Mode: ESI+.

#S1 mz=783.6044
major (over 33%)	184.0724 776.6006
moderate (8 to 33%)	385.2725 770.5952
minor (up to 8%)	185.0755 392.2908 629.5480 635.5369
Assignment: Unknown. RT = 7.3 min

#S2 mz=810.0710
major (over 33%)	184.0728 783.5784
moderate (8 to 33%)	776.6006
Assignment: Unknown. RT = 7.3 min

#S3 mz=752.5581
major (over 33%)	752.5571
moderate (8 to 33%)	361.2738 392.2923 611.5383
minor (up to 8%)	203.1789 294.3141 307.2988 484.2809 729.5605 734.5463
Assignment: Lipid PE O-38:5 (C43H78NO7P, [M+H]+); chains and positions are not fixed. (p = 0.99). RT = 7.4 min.
Annotated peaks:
- 294.3141 = C20H40N+
- 307.2988 = C21H39O+
- 361.2738 = C23H37O3+
- 484.2809 = C25H43NO6P+
- 611.5383 = C41H71O3+
- 734.5463 = C43H77NO6P+ loss of H2O
- 752.5571 = precursor

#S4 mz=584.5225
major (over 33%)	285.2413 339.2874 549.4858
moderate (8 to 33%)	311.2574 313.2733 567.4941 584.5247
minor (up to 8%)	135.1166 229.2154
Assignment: Level 3: DG 32:1 | C35H66O5 | [M+NH4]+. RT = 7.4 min.
Annotated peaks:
- 285.2413 = C17H33O3+
- 311.2574 = C19H35O3+
- 313.2733 = C19H37O3+
- 339.2874 = C21H39O3+
- 549.4858 = C35H65O4+ loss of H2O + NH3
- 567.4941 = C35H67O5+ loss of NH3
- 584.5247 = precursor

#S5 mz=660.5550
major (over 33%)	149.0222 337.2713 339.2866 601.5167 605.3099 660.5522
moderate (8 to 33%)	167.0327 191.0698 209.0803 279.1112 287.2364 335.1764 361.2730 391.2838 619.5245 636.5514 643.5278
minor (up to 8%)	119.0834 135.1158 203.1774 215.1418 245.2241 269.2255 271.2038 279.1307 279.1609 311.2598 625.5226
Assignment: Ion formula C41H74NO5+; adduct and structure open. Class: Glycerolipids. (p = 0.98). RT = 7.6 min.
Annotated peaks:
- 149.0222 = C8H5O3+
- 167.0327 = C8H7O4+
- 191.0698 = C11H11O3+
- 203.1774 = C15H23+
- 209.0803 = C11H13O4+
- 269.2255 = C20H29+
- 271.2038 = C19H27O+
- 287.2364 = C20H31O+
- 337.2713 = C21H37O3+
- 339.2866 = C21H39O3+
- 361.2730 = C23H37O3+
- 391.2838 = C24H39O4+
- 601.5167 = C39H69O4+ loss of C2H5NO
- 619.5245 = C39H71O5+ loss of C2H3N
- 643.5278 = C41H71O5+ loss of NH3
- 660.5522 = precursor

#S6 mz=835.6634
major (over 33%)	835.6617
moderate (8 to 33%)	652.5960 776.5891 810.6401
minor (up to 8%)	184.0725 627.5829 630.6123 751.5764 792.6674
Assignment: Lipid SM 42:2;O2 (C47H93N2O6P, [M+Na]+); chains and positions are not fixed. (p = 0.91). RT = 8.0 min.
Annotated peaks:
- 776.5891 = C44H84NNaO6P+ loss of C3H9N
- 835.6617 = precursor

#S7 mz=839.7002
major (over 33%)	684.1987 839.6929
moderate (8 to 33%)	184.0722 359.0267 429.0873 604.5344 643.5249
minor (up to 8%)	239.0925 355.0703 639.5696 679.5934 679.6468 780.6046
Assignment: SM 44:3;O2, C49H95N2O6P, [M+H]+; sphingomyelin by its class-specific fragments. Only the total of carbons and double bonds is known. RT = 8.1 min.
Annotated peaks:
- 184.0722 = C5H15NO4P+
- 839.6929 = precursor

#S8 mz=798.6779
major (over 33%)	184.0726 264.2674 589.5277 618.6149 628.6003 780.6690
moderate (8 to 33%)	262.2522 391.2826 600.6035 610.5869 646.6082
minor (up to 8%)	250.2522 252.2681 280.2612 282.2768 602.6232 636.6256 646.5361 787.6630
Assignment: HexCer 41:1;O2, C47H91NO8, [M+H]+; hexosylceramide by its class-specific fragments. RT = 8.2 min.
Annotated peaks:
- 250.2522 = C17H32N+
- 262.2522 = C18H32N+
- 264.2674 = C18H34N+
- 282.2768 = C18H36NO+
- 391.2826 = C24H39O4+
- 600.6035 = C41H78NO+
- 618.6149 = C41H80NO2+
- 636.6256 = C41H82NO3+
- 646.6082 = C42H80NO3+
- 780.6690 = C47H90NO7+ loss of H2O

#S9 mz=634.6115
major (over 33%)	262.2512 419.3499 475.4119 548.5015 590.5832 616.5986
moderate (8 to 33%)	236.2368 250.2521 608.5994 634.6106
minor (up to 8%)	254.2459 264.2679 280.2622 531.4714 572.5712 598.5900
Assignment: Ion formula C41H80NO3+; adduct and structure open. (p = 0.99). RT = 8.3 min.
Annotated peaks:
- 236.2368 = C16H30N+
- 250.2521 = C17H32N+
- 262.2512 = C18H32N+
- 264.2679 = C18H34N+
- 280.2622 = C18H34NO+
- 548.5015 = C35H66NO3+ loss of C6H14
- 590.5832 = C39H76NO2+ loss of C2H4O
- 598.5900 = C41H76NO+ loss of 2 H2O
- 608.5994 = C39H78NO3+ loss of C2H2
- 616.5986 = C41H78NO2+ loss of H2O
- 634.6106 = precursor

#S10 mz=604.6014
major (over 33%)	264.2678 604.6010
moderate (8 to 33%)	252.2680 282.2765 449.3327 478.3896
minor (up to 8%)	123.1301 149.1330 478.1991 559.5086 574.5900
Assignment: Ion formula C40H78NO2+; adduct and structure open. Class: Sphingolipids. (p = 1.00). RT = 8.5 min.
Annotated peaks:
- 149.1330 = C11H17+
- 252.2680 = C17H34N+
- 264.2678 = C18H34N+
- 282.2765 = C18H36NO+
- 574.5900 = C39H76NO+ loss of CH2O
- 604.6010 = precursor

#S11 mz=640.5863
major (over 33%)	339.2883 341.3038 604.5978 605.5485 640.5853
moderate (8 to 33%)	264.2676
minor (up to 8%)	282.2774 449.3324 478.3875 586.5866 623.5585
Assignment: Ion formula C39H78NO5+; adduct and structure open. Class: Glycerolipids. (p = 1.00). RT = 8.5 min.
Annotated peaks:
- 264.2676 = C18H34N+
- 282.2774 = C18H36NO+
- 339.2883 = C21H39O3+
- 341.3038 = C21H41O3+
- 605.5485 = C39H73O4+ loss of H2O + NH3
- 623.5585 = C39H75O5+ loss of NH3
- 640.5853 = precursor

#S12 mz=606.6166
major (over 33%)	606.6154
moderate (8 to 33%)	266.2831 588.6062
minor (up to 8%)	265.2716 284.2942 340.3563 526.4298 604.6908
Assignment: Ion formula C40H80NO2+; adduct and structure open. Class: Sphingolipids. (p = 1.00). RT = 8.7 min.
Annotated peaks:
- 266.2831 = C18H36N+
- 284.2942 = C18H38NO+
- 340.3563 = C22H46NO+
- 588.6062 = C40H78NO+ loss of H2O
- 606.6154 = precursor

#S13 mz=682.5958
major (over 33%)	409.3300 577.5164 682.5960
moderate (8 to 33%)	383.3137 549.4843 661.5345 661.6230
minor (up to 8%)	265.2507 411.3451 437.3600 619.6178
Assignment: [M+NH4]+ of TG 38:1, C41H76O6 (rule-based lipid annotation). RT = 8.9 min.
Annotated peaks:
- 383.3137 = C23H43O4+
- 409.3300 = C25H45O4+
- 411.3451 = C25H47O4+
- 437.3600 = C27H49O4+
- 549.4843 = C35H65O4+
- 577.5164 = C37H69O4+
- 682.5960 = precursor

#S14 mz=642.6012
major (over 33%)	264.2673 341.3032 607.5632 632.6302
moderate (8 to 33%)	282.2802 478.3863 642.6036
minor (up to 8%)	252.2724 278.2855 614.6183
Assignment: Ion formula C39H80NO5+; adduct and structure open. Class: Glycerolipids. (p = 1.00). RT = 8.9 min.
Annotated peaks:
- 264.2673 = C18H34N+
- 282.2802 = C18H36NO+
- 341.3032 = C21H41O3+
- 607.5632 = C39H75O4+ loss of H2O + NH3
- 642.6036 = precursor

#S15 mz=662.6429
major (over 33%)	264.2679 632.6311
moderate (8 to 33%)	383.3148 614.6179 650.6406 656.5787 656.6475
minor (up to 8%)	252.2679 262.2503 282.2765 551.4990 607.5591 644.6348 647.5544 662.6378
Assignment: Cer 18:1;O2/25:1, C43H83NO3, [M+H]+; ceramide by its class-specific fragments. RT = 8.9 min.
Annotated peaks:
- 264.2679 = C18H34N+
- 282.2765 = C18H36NO+
- 614.6179 = C42H80NO+ loss of CH4O2
- 632.6311 = C42H82NO2+ loss of CH2O
- 644.6348 = C43H82NO2+ loss of H2O
- 662.6378 = precursor

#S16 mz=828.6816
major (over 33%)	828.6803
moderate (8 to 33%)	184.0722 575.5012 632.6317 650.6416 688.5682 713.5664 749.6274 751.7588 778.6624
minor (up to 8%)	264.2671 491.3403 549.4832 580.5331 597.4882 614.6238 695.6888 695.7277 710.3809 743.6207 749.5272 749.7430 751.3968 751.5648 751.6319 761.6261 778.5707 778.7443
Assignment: [M+H]+ of PC O-40:2, C48H94NO7P (rule-based lipid annotation). RT = 9.0 min.
Annotated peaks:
- 184.0722 = C5H15NO4P+
- 264.2671 = C18H34N+
- 549.4832 = C35H65O4+
- 575.5012 = C37H67O4+
- 614.6238 = C42H80NO+
- 632.6317 = C42H82NO2+
- 650.6416 = C42H84NO3+
- 695.6888 = C45H91O4+
- 695.7277 = C46H95O3+
- 751.6319 = C46H88O5P+ loss of C2H7NO2
- 778.6624 = C44H93NO7P+ loss of C4H2
- 828.6803 = precursor

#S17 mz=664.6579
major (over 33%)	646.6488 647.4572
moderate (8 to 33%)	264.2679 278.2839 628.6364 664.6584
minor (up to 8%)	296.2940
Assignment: Ion C43H86NO3+, likely [M+H]+ of C43H85NO3; structure open. Class: Sphingolipids. (p = 0.99). RT = 9.1 min.
Annotated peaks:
- 264.2679 = C18H34N+
- 278.2839 = C19H36N+
- 628.6364 = C43H82NO+ loss of 2 H2O
- 646.6488 = C43H84NO2+ loss of H2O
- 664.6584 = precursor

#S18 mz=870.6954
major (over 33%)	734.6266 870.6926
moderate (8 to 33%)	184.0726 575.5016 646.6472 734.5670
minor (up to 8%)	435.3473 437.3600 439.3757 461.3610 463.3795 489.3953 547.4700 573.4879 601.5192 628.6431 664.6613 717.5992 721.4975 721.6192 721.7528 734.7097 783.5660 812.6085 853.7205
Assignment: Level 3: PC 42:2 | C50H96NO8P | [M+H]+. RT = 9.1 min.
Annotated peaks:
- 184.0726 = C5H15NO4P+
- 435.3473 = C27H47O4+
- 437.3600 = C27H49O4+
- 439.3757 = C27H51O4+
- 461.3610 = C29H49O4+
- 489.3953 = C31H53O4+
- 547.4700 = C35H63O4+
- 573.4879 = C37H65O4+
- 575.5016 = C37H67O4+
- 601.5192 = C39H69O4+
- 646.6472 = C43H84NO2+
- 664.6613 = C43H86NO3+
- 734.5670 = C40H81NO8P+
- 812.6085 = C46H87NO8P+ loss of C4H10
- 870.6926 = precursor

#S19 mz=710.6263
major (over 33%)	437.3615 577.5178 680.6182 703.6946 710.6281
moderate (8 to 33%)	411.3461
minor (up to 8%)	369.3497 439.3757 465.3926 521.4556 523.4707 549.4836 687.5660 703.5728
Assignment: Ion formula C43H84NO6+; adduct and structure open. Class: Glycerolipids. (p = 1.00). RT = 9.2 min.
Annotated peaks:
- 369.3497 = C27H45+
- 411.3461 = C25H47O4+
- 437.3615 = C27H49O4+
- 439.3757 = C27H51O4+
- 465.3926 = C29H53O4+
- 521.4556 = C33H61O4+
- 549.4836 = C35H65O4+
- 577.5178 = C37H69O4+
- 680.6182 = C42H82NO5+ loss of CH2O
- 710.6281 = precursor

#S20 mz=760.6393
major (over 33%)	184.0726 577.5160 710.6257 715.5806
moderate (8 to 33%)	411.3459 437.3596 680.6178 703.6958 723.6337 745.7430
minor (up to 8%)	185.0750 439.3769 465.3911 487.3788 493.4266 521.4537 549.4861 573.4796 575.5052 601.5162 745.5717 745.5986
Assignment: Precursor ion composition C47H86NO6+; no structure assigned. RT = 9.2 min.
Annotated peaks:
- 184.0726 = C9H12O4+•
- 411.3459 = C25H47O4+
- 437.3596 = C27H49O4+
- 439.3769 = C27H51O4+
- 465.3911 = C29H53O4+
- 487.3788 = C31H51O4+
- 521.4537 = C33H61O4+
- 549.4861 = C35H65O4+
- 575.5052 = C37H67O4+
- 577.5160 = C37H69O4+
- 680.6178 = C42H82NO5+ loss of C5H4O
- 710.6257 = C43H84NO6+ loss of C4H2
- 715.5806 = C45H79O6+ loss of C2H7N

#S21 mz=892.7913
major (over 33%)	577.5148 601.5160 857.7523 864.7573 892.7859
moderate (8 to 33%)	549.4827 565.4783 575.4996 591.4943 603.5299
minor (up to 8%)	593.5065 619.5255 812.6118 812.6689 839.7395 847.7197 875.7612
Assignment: Ion formula C55H106NO7+; adduct and structure open. (p = 0.99). RT = 9.4 min.
Annotated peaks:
- 549.4827 = C35H65O4+
- 565.4783 = C35H65O5+
- 575.4996 = C37H67O4+
- 577.5148 = C37H69O4+
- 591.4943 = C37H67O5+
- 603.5299 = C39H71O4+
- 619.5255 = C39H71O5+
- 857.7523 = C55H101O6+ loss of H2O + NH3
- 864.7573 = C53H102NO7+ loss of C2H4
- 875.7612 = C55H103O7+ loss of NH3
- 892.7859 = precursor

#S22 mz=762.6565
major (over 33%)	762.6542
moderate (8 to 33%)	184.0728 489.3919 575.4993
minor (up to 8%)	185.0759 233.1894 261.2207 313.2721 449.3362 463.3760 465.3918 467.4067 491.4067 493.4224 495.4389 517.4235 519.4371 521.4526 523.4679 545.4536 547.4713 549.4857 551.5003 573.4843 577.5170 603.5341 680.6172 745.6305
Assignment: triacylglycerol; TG 44:3; C47H84O6; [M+NH4]+. RT = 9.5 min.
Annotated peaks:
- 261.2207 = C18H29O+
- 313.2721 = C19H37O3+
- 463.3760 = C29H51O4+
- 465.3918 = C29H53O4+
- 467.4067 = C29H55O4+
- 489.3919 = C31H53O4+
- 491.4067 = C31H55O4+
- 493.4224 = C31H57O4+
- 495.4389 = C31H59O4+
- 517.4235 = C33H57O4+
- 519.4371 = C33H59O4+
- 521.4526 = C33H61O4+
- 523.4679 = C33H63O4+
- 545.4536 = C35H61O4+
- 547.4713 = C35H63O4+
- 549.4857 = C35H65O4+
- 551.5003 = C35H67O4+
- 573.4843 = C37H65O4+
- 575.4993 = C37H67O4+
- 577.5170 = C37H69O4+
- 603.5341 = C39H71O4+
- 680.6172 = C42H82NO5+ loss of C5H6O
- 745.6305 = C47H85O6+ loss of NH3
- 762.6542 = precursor

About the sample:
Organism or sample type: Homo sapiens
Study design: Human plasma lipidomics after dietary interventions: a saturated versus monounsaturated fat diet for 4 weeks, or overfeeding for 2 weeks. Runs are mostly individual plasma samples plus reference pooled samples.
Material: plasma
Study: Metabolomics Workbench ST000668 - GNPS - Diet manipulation on the lipidome
